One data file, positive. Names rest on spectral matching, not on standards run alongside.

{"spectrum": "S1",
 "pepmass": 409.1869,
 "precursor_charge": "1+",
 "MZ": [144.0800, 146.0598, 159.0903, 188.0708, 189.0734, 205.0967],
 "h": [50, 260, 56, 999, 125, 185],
 "assignment": ["C10H10N+", "C9H8NO+", "C10H11N2+", "C11H10NO2+", "", "C11H13N2O2+"]}
ID: Ion formula C22H25N4O4+; adduct and structure open. Class: Indoles and derivatives. Estimated probability 0.99. Observed at 0.9 min.
Structure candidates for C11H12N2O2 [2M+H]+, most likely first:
Tryptophan, NC(Cc1c[nH]c2ccccc12)C(=O)O 0.30
not listed 0.70

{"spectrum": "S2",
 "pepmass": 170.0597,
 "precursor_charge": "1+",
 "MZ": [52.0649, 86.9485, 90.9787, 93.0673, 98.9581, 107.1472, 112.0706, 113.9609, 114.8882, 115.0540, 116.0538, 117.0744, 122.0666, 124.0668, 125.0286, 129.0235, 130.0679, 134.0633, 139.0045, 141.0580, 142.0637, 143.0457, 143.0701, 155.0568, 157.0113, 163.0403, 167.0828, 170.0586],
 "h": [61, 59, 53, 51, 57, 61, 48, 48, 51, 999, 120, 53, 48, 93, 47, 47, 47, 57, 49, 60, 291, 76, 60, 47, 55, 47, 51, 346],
 "assignment": ["", "", "", "", "", "", "", "", "", "C9H7+ (C2HNO lost)", "", "", "", "", "", "", "", "", "", "", "C10H8N+ (CO lost)", "", "", "", "", "", "", "C11H8NO+ (precursor)"]}
ID: Likely formula C11H7NO ([M+H]+, ion C11H8NO+). Estimated probability 0.96. Observed at 1.0 min.

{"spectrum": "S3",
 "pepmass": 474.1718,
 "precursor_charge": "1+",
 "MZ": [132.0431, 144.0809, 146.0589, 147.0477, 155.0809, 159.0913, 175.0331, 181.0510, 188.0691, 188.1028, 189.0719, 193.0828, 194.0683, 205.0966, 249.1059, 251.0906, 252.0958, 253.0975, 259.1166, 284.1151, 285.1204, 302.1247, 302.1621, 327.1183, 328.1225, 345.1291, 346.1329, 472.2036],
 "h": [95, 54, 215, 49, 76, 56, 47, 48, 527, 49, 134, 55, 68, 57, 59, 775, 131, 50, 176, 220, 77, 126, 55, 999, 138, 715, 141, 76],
 "assignment": ["C8H6NO+", "C10H10N+", "C9H8NO+", "", "C7H11N2O2+", "C10H11N2+", "", "", "C11H10NO2+", "C7H14N3O3+", "", "C7H9N6O+", "", "C11H13N2O2+", "", "", "", "", "", "", "", "", "", "", "", "C15H17N6O4+", "", ""]}
ID: Likely formula C20H23N7O7 ([M+H]+, ion C20H24N7O7+). Estimated probability 0.96. Observed at 1.0 min.
Structure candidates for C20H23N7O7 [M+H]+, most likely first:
Folinic acid, Nc1nc(=O)c2c([nH]1)NCC(CNc1ccc(C(=O)NC(CCC(=O)O)C(=O)O)cc1)N2C=O 0.49
CN1C(=O)c2nc(N)nc(=O)n2CC1CNc1ccc(C(=O)NC(CCC(=O)O)C(=O)O)cc1 0.22
10-Formyltetrahydrofolate, Nc1nc2c(c(=O)[nH]1)NC(CN(C=O)c1ccc(C(=O)NC(CCC(=O)O)C(=O)O)cc1)CN2 0.08
Nc1nc(O)c2c(n1)NC(CNc1ccc(C(=O)NC(CCC(=O)O)C(=O)O)cc1)CN2C=O 0.07
not listed 0.14

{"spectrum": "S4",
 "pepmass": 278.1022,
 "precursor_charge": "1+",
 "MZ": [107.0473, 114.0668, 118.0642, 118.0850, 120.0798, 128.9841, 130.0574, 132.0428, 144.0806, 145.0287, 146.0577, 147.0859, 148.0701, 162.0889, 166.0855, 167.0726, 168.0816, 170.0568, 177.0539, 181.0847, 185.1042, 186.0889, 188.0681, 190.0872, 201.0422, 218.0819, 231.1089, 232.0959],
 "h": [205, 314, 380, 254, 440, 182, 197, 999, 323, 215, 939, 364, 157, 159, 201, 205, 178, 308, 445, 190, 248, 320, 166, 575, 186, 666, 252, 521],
 "assignment": ["", "", "C8H8N+", "", "C8H10N+", "", "", "C8H6NO+", "C10H10N+", "C9H5O2+", "", "", "", "", "C9H12NO2+", "C12H9N+•", "", "C8H10O4+•", "C10H9O3+", "C10H13O3+ (C4H3NO2 lost)", "", "", "", "", "C11H7NO3+•", "C12H12NO3+ (C2H4O2 lost)", "", "C13H14NO3+ (CH2O2 lost)"]}
ID: Likely formula C14H15NO5 ([M+H]+, ion C14H16NO5+). Estimated probability 0.82. Observed at 1.3 min.
Structure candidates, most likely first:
CC(=CC(=O)O)C(=O)NC(Cc1ccccc1)C(=O)O as [M+H]+ 0.10
CC(=O)CC(=O)C(=O)NC(Cc1ccccc1)C(=O)O as [M+H]+ (in silico) 0.06
2-[[(1R)-1-carboxy-2-phenylethyl]amino]pentanedioic acid, O=C(O)CCC(NC(Cc1ccccc1)C(=O)O)C(=O)O as [M+H-H2O]+ 0.05
3-(3,4-dihydroxyphenyl)-2-(pent-4-ynoylamino)propanoic acid, C#CCCC(=O)NC(Cc1ccc(O)c(O)c1)C(=O)O as [M+H]+ 0.04
not listed 0.75

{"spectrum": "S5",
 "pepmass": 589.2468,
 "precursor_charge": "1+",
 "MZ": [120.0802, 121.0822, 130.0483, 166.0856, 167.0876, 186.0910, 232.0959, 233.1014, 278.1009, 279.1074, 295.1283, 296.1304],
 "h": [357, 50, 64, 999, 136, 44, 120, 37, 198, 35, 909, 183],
 "assignment": ["C8H10N+", "", "", "C9H12NO2+", "", "C12H12NO+", "C13H14NO3+", "", "C14H16NO5+", "", "C14H19N2O5+", ""]}
ID: Ion formula C28H37N4O10+; adduct and structure open. Class: Carboxylic acids and derivatives. Estimated probability 1.00. Observed at 1.5 min.

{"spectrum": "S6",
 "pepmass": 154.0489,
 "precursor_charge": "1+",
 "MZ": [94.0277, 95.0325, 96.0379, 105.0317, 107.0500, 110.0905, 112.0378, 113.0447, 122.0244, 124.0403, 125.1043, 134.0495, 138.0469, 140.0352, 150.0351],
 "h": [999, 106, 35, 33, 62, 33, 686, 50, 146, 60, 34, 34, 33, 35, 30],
 "assignment": ["C5H4NO+ (C2H4O2 lost)", "", "", "", "", "", "C5H6NO2+ (C2H2O lost)", "", "C6H4NO2+ (CH4O lost)", "", "", "", "", "", ""]}
ID: Likely formula C7H7NO3 ([M+H]+, ion C7H8NO3+). Estimated probability 0.96. Observed at 1.6 min.

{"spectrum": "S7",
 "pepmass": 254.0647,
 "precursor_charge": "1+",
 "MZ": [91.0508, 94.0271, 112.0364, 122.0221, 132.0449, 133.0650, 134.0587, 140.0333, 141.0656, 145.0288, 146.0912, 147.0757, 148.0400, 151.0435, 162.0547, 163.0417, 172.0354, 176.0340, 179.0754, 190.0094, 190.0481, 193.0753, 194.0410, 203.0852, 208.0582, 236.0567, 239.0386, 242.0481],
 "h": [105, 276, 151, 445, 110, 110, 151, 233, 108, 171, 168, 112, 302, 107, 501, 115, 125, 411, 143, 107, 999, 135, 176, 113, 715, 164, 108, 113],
 "assignment": ["", "", "", "C6H4NO2+", "C8H6NO+", "C9H9O+", "C8H8NO+", "C6H6NO3+", "", "C9H5O2+", "", "", "C8H6NO2+", "", "C9H8NO2+ (C2H4O4 lost)", "", "C7H8O5+•", "C9H6NO3+ (C2H6O3 lost)", "", "", "C10H8NO3+ (CH2O2 + H2O lost)", "", "", "", "C10H10NO4+ (CH2O2 lost)", "", "", ""]}
ID: Likely formula C11H11NO6 ([M+H]+, ion C11H12NO6+). Estimated probability 0.82. Observed at 2.0 min.

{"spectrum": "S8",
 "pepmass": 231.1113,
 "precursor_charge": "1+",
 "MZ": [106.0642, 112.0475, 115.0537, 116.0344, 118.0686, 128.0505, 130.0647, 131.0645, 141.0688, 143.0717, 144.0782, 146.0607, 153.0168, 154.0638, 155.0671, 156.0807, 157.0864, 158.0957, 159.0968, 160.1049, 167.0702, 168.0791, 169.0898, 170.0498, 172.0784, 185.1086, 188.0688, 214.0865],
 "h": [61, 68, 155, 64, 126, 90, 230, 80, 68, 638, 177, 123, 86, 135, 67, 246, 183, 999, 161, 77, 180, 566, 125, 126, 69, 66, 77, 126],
 "assignment": ["", "", "C9H7+", "", "", "", "C9H8N+", "", "C11H9+ (C2H6N2O2 lost)", "C10H9N+•", "", "C9H8NO+ (C4H7NO lost)", "", "C11H8N+ (C2H7NO2 lost)", "", "C11H10N+ (C2H5NO2 lost)", "", "C11H12N+ (C2H3NO2 lost)", "", "", "", "C12H10N+ (CH5NO2 lost)", "", "", "", "", "", ""]}
ID: Tentative: Tetrahydroharman-3-carboxylic acid (C13H14N2O2, [M+H]+), CC1NC(C(=O)O)Cc2c1[nH]c1ccccc21, or a close isomer. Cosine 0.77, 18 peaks. Observed at 2.1 min.

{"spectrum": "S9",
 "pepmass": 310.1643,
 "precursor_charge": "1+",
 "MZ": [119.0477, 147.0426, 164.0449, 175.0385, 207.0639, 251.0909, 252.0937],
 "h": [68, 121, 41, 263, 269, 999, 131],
 "assignment": ["C8H7O+", "C9H7O2+ coumaroyl acylium", "", "", "C11H11O4+ (*C(=O)C=Cc1cc(OC)c(O)c(OC)c1)", "C13H15O5+ (*CCOC(=O)C=Cc1cc(OC)c(O)c(OC)c1)", ""]}
ID: [M]+ of Sinapine (C16H24NO5); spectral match. COc1cc(C=CC(=O)OCC[N+](C)(C)C)cc(OC)c1O. Belongs to Cinnamic acids and derivatives. Observed at 2.7 min.

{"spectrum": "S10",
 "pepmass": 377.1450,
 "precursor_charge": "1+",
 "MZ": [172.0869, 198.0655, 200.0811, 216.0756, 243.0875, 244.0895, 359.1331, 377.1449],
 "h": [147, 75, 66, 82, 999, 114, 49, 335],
 "assignment": ["C10H10N3+", "C11H8N3O+", "C11H10N3O+", "", "C12H11N4O2+", "", "C17H19N4O5+ (H2O lost)", "C17H21N4O6+ (precursor)"]}
ID: Level 3: C17H20N4O6 | [M+H]+ | Riboflavin or isomer | Cc1cc2nc3c(=O)[nH]c(=O)nc-3n(CC(O)C(O)C(O)CO)c2cc1C. (Organoheterocyclic compounds / Pteridines and derivatives). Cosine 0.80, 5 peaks. Observed at 2.8 min.

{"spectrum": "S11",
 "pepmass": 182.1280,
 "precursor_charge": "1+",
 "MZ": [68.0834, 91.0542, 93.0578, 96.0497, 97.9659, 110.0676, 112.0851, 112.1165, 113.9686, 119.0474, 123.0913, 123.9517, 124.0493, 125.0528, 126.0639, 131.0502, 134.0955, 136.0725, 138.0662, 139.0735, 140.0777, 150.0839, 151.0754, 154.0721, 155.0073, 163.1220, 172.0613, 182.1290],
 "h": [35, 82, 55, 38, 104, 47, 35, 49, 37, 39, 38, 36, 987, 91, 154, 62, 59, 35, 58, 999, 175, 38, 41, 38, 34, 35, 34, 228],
 "assignment": ["", "C7H7+ (C2H9N3O lost)", "", "", "", "", "", "", "", "", "", "", "C5H6N3O+ (C4H10 lost)", "", "", "", "", "", "C6H8N3O+ (C3H8 lost)", "C6H9N3O+•", "", "", "", "", "", "", "", "C9H16N3O+ (precursor)"]}
ID: Likely formula C9H15N3O ([M+H]+, ion C9H16N3O+). Estimated probability 0.94. Observed at 2.8 min.

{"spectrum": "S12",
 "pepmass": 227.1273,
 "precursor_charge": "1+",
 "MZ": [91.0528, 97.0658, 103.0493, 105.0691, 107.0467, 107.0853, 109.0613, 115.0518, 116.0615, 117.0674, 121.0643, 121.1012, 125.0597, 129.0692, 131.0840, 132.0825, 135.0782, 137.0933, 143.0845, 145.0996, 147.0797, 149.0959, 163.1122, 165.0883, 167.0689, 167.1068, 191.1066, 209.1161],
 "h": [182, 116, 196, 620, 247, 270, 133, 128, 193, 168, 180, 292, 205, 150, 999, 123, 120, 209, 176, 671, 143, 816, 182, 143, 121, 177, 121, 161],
 "assignment": ["C7H7+", "", "", "C8H9+", "", "C8H11+", "", "", "C9H8+•", "", "C8H9O+", "C9H13+", "C7H9O2+", "C10H9+ (C2H10O4 lost)", "C10H11+ (C2H8O4 lost)", "", "", "", "", "C11H13+ (CH6O4 lost)", "C10H11O+ (C2H8O3 lost)", "C10H13O+ (C2H6O3 lost)", "C11H15O+ (CH2O2 + H2O lost)", "", "C9H11O3+ (C3H8O lost)", "C10H15O2+ (C2H4O2 lost)", "C12H15O2+ (2 H2O lost)", "C12H17O3+ (H2O lost)"]}
ID: Formula C12H18O4, ion [M+H]+. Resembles 12-hydroxyjasmonic acid (C1CC(=O)C(CC=CCCO)C1CC(=O)O) but not peak for peak; possibly an isomer. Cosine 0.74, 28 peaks. Observed at 2.9 min.

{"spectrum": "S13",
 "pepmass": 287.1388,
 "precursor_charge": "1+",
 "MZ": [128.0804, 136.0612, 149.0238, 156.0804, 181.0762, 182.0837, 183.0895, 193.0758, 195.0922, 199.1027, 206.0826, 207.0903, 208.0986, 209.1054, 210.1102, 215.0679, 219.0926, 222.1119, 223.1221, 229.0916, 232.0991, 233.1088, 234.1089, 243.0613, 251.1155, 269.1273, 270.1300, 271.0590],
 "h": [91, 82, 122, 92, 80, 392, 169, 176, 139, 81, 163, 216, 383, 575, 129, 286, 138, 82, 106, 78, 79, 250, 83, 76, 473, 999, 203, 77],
 "assignment": ["", "", "C8H5O3+", "C11H10N+", "C12H9N2+", "C12H10N2+•", "", "C13H9N2+ (C3H10O3 lost)", "C13H11N2+ (C3H8O3 lost)", "", "C14H10N2+•", "C14H11N2+ (C2H8O3 lost)", "C14H12N2+•", "C14H13N2+ (C2H6O3 lost)", "", "C13H11O3+ (C3H8N2 lost)", "C15H11N2+ (CH8O3 lost)", "C12H16NO3+ (C4H3N lost)", "C15H15N2+ (CH2O2 + H2O lost)", "", "", "", "", "", "C16H15N2O+ (2 H2O lost)", "C16H17N2O2+ (H2O lost)", "", ""]}
ID: Likely formula C16H18N2O3 ([M+H]+, ion C16H19N2O3+). Class: Harmala alkaloids. Estimated probability 0.96. Observed at 3.0 min.
Structure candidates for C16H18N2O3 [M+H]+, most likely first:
5-(9H-pyrido[3,4-b]indol-1-yl)pentane-1,2,5-triol, OCC(O)CCC(O)c1nccc2c1[nH]c1ccccc12 (in silico) 0.07
CC(C(O)CO)C(O)c1nccc2c1[nH]c1ccccc12 (in silico) 0.05
OCC(O)C(O)CCc1nccc2c1[nH]c1ccccc12 (in silico) 0.03
not listed 0.85

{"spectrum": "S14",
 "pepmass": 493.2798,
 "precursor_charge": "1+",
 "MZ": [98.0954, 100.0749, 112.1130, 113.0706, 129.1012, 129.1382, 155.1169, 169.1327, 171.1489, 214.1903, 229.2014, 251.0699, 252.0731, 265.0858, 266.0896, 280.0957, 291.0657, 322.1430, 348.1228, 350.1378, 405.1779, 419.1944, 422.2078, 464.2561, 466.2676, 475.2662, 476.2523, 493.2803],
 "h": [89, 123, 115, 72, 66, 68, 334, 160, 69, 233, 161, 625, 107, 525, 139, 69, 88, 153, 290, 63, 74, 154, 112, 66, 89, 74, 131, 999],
 "assignment": ["C6H12N+", "C5H10NO+", "", "C5H9N2O+", "C6H13N2O+", "C7H17N2+", "C8H15N2O+", "C9H17N2O+", "C9H19N2O+", "C11H24N3O+", "C11H25N4O+", "C16H11O3+", "", "C17H13O3+", "", "C17H14NO3+", "C18H11O4+", "C20H20NO3+", "C21H18NO4+", "C21H20NO4+", "C24H25N2O4+ (C4H12N2 lost)", "C25H27N2O4+ (C3H10N2 lost)", "C24H28N3O4+ (C4H9N lost)", "C27H34N3O4+ (CH3N lost)", "C27H36N3O4+ (HCN lost)", "C28H35N4O3+ (H2O lost)", "C28H34N3O4+ (NH3 lost)", "C28H37N4O4+ (precursor)"]}
ID: Likely formula C28H36N4O4 ([M+H]+, ion C28H37N4O4+). Estimated probability 0.95. Observed at 3.0 min.
Structure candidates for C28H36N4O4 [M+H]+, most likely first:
O=C1CC2NCCCNCCCCN(CCCN1)C(=O)C=Cc1ccc(O)c(c1)Oc1ccc2cc1 0.18
O=C1C2c3cc(ccc3OC2c2ccc(O)cc2)C2CC(O)=NCCCN1CCCCNCCCN2 0.14
O=C1CC2NCCCNCCCCN(CCCN1)C(=O)C1c3c(cccc32)OC1c1ccc(O)cc1 0.05
not listed 0.63

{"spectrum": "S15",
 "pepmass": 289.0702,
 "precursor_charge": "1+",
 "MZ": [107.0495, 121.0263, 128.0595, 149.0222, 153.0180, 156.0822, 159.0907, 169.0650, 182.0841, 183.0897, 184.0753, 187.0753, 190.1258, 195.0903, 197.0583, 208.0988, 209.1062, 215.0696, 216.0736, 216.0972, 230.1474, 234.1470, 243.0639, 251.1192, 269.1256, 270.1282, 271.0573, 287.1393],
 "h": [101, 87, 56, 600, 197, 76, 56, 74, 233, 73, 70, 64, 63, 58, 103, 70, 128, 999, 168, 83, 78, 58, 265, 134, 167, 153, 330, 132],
 "assignment": ["C7H7O+", "", "", "C8H5O3+", "C7H5O4+", "", "", "C12H9O+", "", "", "", "C12H11O2+", "", "", "C13H9O2+ (C2H4O4 lost)", "", "", "C13H11O3+ (C2H2O3 lost)", "", "", "", "", "C14H11O4+ (CH2O2 lost)", "", "", "", "C15H11O5+ (H2O lost)", ""]}
ID: Ion formula C15H13O6+; adduct and structure open. Estimated probability 1.00. Observed at 3.0 min.

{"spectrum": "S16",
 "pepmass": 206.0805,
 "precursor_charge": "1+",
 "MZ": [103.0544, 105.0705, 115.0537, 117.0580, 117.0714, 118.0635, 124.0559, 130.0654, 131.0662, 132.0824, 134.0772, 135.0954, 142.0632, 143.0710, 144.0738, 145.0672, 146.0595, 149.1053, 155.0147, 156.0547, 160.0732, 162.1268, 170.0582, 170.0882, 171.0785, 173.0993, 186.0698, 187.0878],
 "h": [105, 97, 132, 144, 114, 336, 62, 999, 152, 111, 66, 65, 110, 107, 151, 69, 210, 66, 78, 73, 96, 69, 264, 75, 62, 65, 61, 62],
 "assignment": ["C8H7+", "C8H9+", "C9H7+ (C2H5NO3 lost)", "C8H7N+•", "", "C8H8N+ (C3H4O3 lost)", "", "C9H8N+ (C2H4O3 lost)", "", "", "", "", "", "", "", "", "C9H8NO+ (C2H4O2 lost)", "", "", "", "", "", "C11H8NO+ (2 H2O lost)", "", "", "", "", ""]}
ID: Level 3: C11H11NO3 | [M+H]+ | Indolelactic acid or isomer | c1cccc2c(CC(O)C(=O)O)c[nH]c12. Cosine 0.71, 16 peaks. Observed at 3.2 min.

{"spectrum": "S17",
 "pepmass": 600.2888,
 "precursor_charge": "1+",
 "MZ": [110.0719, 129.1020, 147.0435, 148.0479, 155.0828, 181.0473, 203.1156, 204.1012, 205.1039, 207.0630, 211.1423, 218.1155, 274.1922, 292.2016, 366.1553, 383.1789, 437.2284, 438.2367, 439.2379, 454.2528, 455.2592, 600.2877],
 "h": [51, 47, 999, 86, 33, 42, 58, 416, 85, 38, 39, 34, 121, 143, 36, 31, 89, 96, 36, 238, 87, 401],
 "assignment": ["", "C6H13N2O+", "C9H7O2+", "", "", "", "C12H15N2O+", "C12H14NO2+", "", "", "", "", "", "C16H26N3O2+", "", "", "", "C25H32N3O4+", "", "C22H36N3O7+", "", "C31H42N3O9+ (precursor)"]}
ID: Likely formula C31H41N3O9 ([M+H]+, ion C31H42N3O9+). Estimated probability 0.97. Observed at 3.3 min.

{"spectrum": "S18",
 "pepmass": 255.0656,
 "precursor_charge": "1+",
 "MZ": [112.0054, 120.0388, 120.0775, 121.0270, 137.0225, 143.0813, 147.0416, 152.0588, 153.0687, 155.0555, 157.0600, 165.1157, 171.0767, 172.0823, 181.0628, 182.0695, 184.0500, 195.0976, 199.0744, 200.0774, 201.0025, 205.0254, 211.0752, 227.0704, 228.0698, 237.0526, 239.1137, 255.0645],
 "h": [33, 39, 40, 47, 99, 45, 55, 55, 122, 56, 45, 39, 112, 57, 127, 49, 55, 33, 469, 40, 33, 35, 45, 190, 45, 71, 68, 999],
 "assignment": ["", "", "", "C7H5O2+", "C7H5O3+", "", "", "", "C12H9+", "", "", "", "", "", "C13H9O+ (C2H2O3 lost)", "", "C12H8O2+•", "", "C13H11O2+ (C2O2 lost)", "", "", "", "C14H11O2+ (CO2 lost)", "C14H11O3+ (CO lost)", "", "C15H9O3+ (H2O lost)", "", "C15H11O4+ (precursor)"]}
ID: Ion formula C15H11O4+; adduct and structure open. Estimated probability 0.99. Observed at 3.3 min.

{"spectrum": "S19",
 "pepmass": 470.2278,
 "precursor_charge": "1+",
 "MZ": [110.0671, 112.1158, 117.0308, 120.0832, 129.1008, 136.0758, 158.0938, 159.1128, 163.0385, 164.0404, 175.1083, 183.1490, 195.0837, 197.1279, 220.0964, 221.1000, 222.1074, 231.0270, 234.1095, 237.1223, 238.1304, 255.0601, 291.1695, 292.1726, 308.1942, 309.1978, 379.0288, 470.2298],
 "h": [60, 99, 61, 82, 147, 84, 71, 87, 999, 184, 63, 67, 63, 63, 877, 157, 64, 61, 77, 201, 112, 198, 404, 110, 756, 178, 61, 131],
 "assignment": ["", "", "", "", "", "", "", "", "C9H7O3+", "", "", "", "", "", "C12H14NO3+", "", "", "", "", "", "", "", "C16H23N2O3+", "", "C16H26N3O3+", "", "", "C25H32N3O6+ (precursor)"]}
ID: [M+H]+ of C25H31N3O6. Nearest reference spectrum Di-caffeoyl-spermidine, O=C(C=Cc1ccc(O)c(O)c1)NCCCCNCCCNC(=O)C=Cc1ccc(O)c(O)c1; the fit is partial, so an isomer is as likely. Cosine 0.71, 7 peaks. Observed at 3.4 min.

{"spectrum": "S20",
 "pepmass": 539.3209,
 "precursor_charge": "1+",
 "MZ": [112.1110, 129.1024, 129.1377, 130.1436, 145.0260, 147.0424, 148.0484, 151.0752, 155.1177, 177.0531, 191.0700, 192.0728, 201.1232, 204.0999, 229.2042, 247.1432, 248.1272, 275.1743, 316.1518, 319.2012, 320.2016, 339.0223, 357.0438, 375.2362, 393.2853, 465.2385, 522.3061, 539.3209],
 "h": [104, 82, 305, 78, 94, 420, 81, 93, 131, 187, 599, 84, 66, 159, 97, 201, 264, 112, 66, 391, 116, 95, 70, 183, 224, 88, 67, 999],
 "assignment": ["C7H14N+", "C6H13N2O+", "C7H17N2+", "", "", "", "", "C9H11O2+", "C8H15N2O+", "C10H9O3+", "C11H11O3+", "", "C9H17N2O3+", "", "", "C14H19N2O2+", "C14H18NO3+", "C16H23N2O2+", "", "C18H27N2O3+", "", "", "", "C20H31N4O3+", "C21H37N4O3+", "C27H33N2O5+ (C3H10N2 lost)", "", "C30H43N4O5+ (precursor)"]}
ID: Likely formula C30H42N4O5 ([M+H]+, ion C30H43N4O5+). Estimated probability 0.94. Observed at 3.4 min.
Structure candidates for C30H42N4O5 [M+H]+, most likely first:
COc1ccc(C=CC(=O)N2CCCCNCCCNC(c3ccc(O)cc3)CC(=O)NCCC2)cc1OC (in silico) 0.13
not listed 0.87

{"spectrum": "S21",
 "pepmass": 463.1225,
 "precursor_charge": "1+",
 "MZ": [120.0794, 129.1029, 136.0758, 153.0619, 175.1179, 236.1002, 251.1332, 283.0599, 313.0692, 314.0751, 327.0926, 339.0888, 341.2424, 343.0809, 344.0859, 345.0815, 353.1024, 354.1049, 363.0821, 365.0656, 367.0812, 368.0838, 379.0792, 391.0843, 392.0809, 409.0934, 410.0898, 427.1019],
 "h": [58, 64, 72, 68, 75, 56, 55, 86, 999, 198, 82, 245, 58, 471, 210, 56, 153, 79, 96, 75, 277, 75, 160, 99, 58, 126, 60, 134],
 "assignment": ["", "", "", "", "", "", "", "C16H11O5+", "C17H13O6+", "", "", "", "", "C18H15O7+", "", "C14H17O10+", "C20H17O6+", "", "C21H15O6+", "C20H13O7+ (C2H10O4 lost)", "C20H15O7+ (C2H8O4 lost)", "", "C21H15O7+ (CH8O4 lost)", "", "", "C22H17O8+ (3 H2O lost)", "", "C22H19O9+ (2 H2O lost)"]}
ID: Ion formula C22H23O11+; adduct and structure open. Estimated probability 0.98. Observed at 3.5 min.

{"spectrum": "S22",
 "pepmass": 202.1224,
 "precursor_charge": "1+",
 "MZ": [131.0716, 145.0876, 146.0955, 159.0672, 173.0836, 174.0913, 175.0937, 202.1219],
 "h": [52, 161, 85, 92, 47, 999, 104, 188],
 "assignment": ["", "C10H11N+•", "C10H12N+ (C3H4O lost)", "", "", "C11H12NO+ (C2H4 lost)", "", "C13H16NO+ (precursor)"]}
ID: Likely formula C13H15NO ([M+H]+, ion C13H16NO+). Class: Quinolines and derivatives. Estimated probability 0.92. Observed at 3.6 min.
Structure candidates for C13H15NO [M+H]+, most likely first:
6-ethoxy-2,4-dimethylquinoline, CCOc1ccc2nc(C)cc(C)c2c1 0.53
not listed 0.47

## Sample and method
Source given for the study: Mus musculus
MS platform: maXis
Preparation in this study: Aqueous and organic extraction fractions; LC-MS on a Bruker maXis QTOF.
Extract: aqueous
Material: chow diet
Project: Mouse dataset
